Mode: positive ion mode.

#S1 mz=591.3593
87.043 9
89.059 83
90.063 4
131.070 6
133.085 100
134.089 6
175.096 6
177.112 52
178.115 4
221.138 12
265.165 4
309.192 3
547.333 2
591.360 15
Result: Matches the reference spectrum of HO-PEG13-OH. Formula C26H54O14, ion [M+H]+, structure OCCOCCOCCOCCOCCOCCOCCOCCOCCOCCOCCOCCOCCO. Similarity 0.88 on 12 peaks. Elutes at 156 s.
Fragment ions: 87.043: C4H7O2+ | 89.059: C4H9O2+ | 131.070: C6H11O3+ | 133.085: C6H13O3+ | 175.096: C8H15O4+ | 177.112: C8H17O4+ | 591.360: precursor

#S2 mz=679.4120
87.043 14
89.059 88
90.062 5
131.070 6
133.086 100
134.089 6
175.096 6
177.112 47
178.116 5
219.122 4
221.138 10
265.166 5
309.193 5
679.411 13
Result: Ion formula C30H63O16+; adduct and structure open. Elutes at 158 s.
Fragment ions: 87.043: C4H7O2+ | 89.059: C4H9O2+ | 131.070: C6H11O3+ | 133.086: C6H13O3+ | 175.096: C8H15O4+ | 177.112: C8H17O4+ | 221.138: C10H21O5+ | 679.411: precursor

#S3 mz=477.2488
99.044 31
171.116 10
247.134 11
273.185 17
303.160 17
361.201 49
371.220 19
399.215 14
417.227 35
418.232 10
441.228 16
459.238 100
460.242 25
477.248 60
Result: C26H37O8+; most likely C26H36O8 as [M+H]+. No structure assigned. Elutes at 167 s.
Fragment ions: 99.044: C5H7O2+ | 171.116: C13H15+ | 361.201: C21H29O5+ | 371.220: C23H31O4+ | 399.215: C24H31O5+ (loss of C2H6O3) | 459.238: C26H35O7+ (loss of H2O) | 477.248: precursor

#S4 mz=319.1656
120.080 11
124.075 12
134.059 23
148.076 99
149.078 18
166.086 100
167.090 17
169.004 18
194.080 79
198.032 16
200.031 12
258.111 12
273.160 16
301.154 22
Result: C17H23N2O4+; most likely C17H22N2O4 as [M+H]+. No structure assigned. Elutes at 168 s.
Fragment ions: 120.080: C8H10N+ | 124.075: C7H10NO+ | 134.059: C8H8NO+ | 148.076: C9H10NO+ | 166.086: C9H12NO2+ | 194.080: C10H12NO3+ | 258.111: C15H16NO3+ (loss of C2H7NO) | 273.160: C16H21N2O2+ (loss of CH2O2) | 301.154: C17H21N2O3+ (loss of H2O)

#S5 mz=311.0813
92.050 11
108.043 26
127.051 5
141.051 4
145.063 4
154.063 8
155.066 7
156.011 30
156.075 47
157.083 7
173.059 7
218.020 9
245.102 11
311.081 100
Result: C12H14N4O4S, [M+H]+: Sulfadimethoxine or an isomer (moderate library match). COc1cc(NS(=O)(=O)c2ccc(N)cc2)nc(OC)n1 Ambiguous: Sulfadoxine (COc1ncnc(NS(=O)(=O)c2ccc(N)cc2)c1OC) fits too. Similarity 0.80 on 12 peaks. Elutes at 172 s.
Fragment ions: 92.050: C6H6N+ | 156.011: C6H6NO2S+ | 156.075: C6H10N3O2+ | 245.102: C12H13N4O2+ (loss of H2O2S) | 311.081: precursor

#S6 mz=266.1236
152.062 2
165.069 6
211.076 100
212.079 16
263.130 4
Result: No annotation. Elutes at 187 s.

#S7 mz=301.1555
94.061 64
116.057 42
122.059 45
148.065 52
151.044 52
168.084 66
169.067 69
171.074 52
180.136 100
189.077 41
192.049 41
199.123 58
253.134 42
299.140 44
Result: No confident match or formula. Elutes at 199 s.

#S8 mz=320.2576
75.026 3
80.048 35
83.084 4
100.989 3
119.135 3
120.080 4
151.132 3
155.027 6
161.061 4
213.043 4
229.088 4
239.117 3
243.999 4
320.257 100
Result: Ion formula C20H34NO2+; adduct and structure open. Elutes at 199 s.
Fragment ions: 80.048: C5H6N+ | 120.080: C8H10N+ | 320.257: precursor

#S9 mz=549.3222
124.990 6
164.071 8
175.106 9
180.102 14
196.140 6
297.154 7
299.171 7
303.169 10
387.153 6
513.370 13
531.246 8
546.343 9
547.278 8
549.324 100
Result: Unknown. Elutes at 212 s.

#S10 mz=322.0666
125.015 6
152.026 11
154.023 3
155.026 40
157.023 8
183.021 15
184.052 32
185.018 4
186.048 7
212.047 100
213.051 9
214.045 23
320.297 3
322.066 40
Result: Clopidogrel, C16H16ClNO2S, [M+H]+, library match (level 2). SMILES COC(=O)C(c1ccccc1Cl)N1CCc2sccc2C1. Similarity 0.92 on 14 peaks. Elutes at 226 s.
Fragment ions: 125.015: C7H6Cl+ chlorobenzyl | 152.026: C8H7ClN+ | 155.026: C8H8ClO+ | 184.052: C9H11ClNO+ | 185.018: C9H10ClS+ | 212.047: C10H11ClNO2+ | 214.045: C10H13ClNS+ | 322.066: precursor

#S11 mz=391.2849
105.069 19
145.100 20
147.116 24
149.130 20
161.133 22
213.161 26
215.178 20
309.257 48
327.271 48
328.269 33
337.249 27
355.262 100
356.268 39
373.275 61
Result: C24H39O4+; most likely C24H38O4 as [M+H]+. No structure assigned. Class: Steroids and steroid derivatives. Elutes at 226 s.
Fragment ions: 105.069: C8H9+ | 145.100: C11H13+ | 147.116: C11H15+ | 215.178: C16H23+ | 309.257: C23H33+ (loss of CH6O4) | 337.249: C24H33O+ (loss of 3 H2O) | 355.262: C24H35O2+ (loss of 2 H2O) | 356.268: C24H36O2+•
Ranked candidates for C24H38O4 [M+H]+: 12-Ketolithocholic acid, CC(CCC(=O)O)C1CCC2C3CCC4CC(O)CCC4(C)C3CC(=O)C12C 20% | 3beta-Hydroxy-11-oxo-5beta-cholan-24-oic Acid, CC(CCC(=O)O)C1CCC2C3CCC4CC(O)CCC4(C)C3C(=O)CC12C 6% | 3a,7k-chenodeoxy-cholic-acid, CC(CCC(=O)O)C1CCC2C3C(=O)CC4CC(O)CCC4(C)C3CCC12C 6% | 7beta-Hydroxy-12-oxo-5beta-cholan-24-oic Acid, CC(CCC(=O)O)C1CCC2C3C(O)CC4CCCCC4(C)C3CC(=O)C12C 3% | not listed 65%

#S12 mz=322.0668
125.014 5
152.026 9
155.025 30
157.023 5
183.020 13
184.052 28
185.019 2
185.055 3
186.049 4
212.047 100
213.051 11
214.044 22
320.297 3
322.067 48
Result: Level 2: Clopidogrel | C16H16ClNO2S | [M+H]+ | c1cccc(C(C(=O)OC)N2CCc3sccc3C2)c1Cl. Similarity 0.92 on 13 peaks. Elutes at 227 s.
Fragment ions: 125.014: C7H6Cl+ chlorobenzyl | 152.026: C8H7ClN+ | 155.025: C8H8ClO+ | 183.020: C9H8ClO2+ | 184.052: C9H11ClNO+ | 214.044: C10H13ClNS+ | 322.067: precursor

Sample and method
Species: Homo sapiens
Mass spectrometer: maXis
Method: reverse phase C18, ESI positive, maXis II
Clinical group: liver cirrhosis
Material: feces
Extract: methanol-water (1:1)
Title: twin study
